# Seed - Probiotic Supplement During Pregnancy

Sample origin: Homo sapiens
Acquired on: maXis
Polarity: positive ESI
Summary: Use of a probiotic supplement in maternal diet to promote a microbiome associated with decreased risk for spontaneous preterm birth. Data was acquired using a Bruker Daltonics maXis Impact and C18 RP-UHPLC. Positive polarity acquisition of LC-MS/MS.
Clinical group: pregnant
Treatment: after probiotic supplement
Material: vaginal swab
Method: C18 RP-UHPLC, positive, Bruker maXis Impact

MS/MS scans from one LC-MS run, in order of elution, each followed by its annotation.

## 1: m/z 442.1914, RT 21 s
main peaks [20-100%]: 262.1276 [C11H20NO6+] / 244.1173 [C11H18NO5+] / 216.1213 [C10H18NO4+]
other peaks [0-20%]: 424.1807 [C17H30NO11+] / 378.1731 [C16H28NO9+] / 337.1041 / 264.1292 / 263.1309 / 245.1203 / 217.1234 / 198.1121 [C10H16NO3+] / 196.0955 [C10H14NO3+] / 180.1005 [C10H14NO2+] / 152.0545 [C4H10NO5+] / 150.0928 [C9H12NO+] / 149.0587 [C9H9O2+] / 130.0861 [C6H12NO2+] / 130.0489 [C5H8NO3+] / 127.0367 / 118.0861 [C5H12NO2+] / 85.0277 [C4H5O2+]
Annotation: Likely formula C17H31NO12 ([M+H]+, ion C17H32NO12+).

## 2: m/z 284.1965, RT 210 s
main peaks [20-100%]: 252.1694 [C13H22N3O2+] / 234.1596 [C13H20N3O+] / 206.1651 [C12H20N3+] / 122.0703 [C6H8N3+] / 114.0648 [C4H8N3O+]
other peaks [0-20%]: 284.1956 [C14H26N3O3+ precursor] / 267.1837 / 266.1824 / 253.1742 / 224.1783 [C12H22N3O+] / 207.1659 / 171.1383 [C10H19O2+] / 146.0946 / 140.1156 / 139.1104 / 121.0981 [C4H13N2O2+] / 115.0627 / 104.0674 / 83.0511 [C5H7O+]
Annotation: Likely formula C14H25N3O3 ([M+H]+, ion C14H26N3O3+).

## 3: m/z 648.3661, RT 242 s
main peaks [20-100%]: 648.3640 [C39H44F2N7+ precursor]
other peaks [0-20%]: 645.3322 / 644.8274 / 337.1673 [C24H21N2+] / 337.1077 / 133.0820 [C7H11F2+]
Annotation: Formula only (level 4): C39H43F2N7, [M+H]+.

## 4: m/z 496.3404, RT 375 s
main peaks [20-100%]: 184.0723 [C5H15NO4P+]
other peaks [0-20%]: 496.3416 [C24H51NO7P+ precursor] / 493.3187 / 185.0757 / 163.0741 [C10H11O2+] / 125.0019 / 105.0304 / 104.1053 [C5H14NO+]
Annotation: The ion is C24H51NO7P+. Class: Glycerophospholipids.

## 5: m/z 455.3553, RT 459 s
main peaks [20-100%]: 455.3505 [C30H47O3+ precursor] / 439.3597 / 325.2915 [C24H37+] / 245.2266 [C18H29+] / 189.1647 [C14H21+] / 173.1298 / 149.1350 / 137.1323 [C10H17+] / 135.1164 [C10H15+] / 123.1163 [C9H15+] / 95.0862 [C7H11+] / 81.0687 [C6H9+]
other peaks [0-20%]: 453.3344 / 421.3433 / 411.3268 [C28H43O2+] / 409.3483 [C29H45O+] / 326.2997 / 246.2313 / 243.2140 [C18H27+] / 175.1490 [C13H19+] / 119.0837 / 111.0807 [C7H11O+]
Annotation: The ion is C30H47O3+.
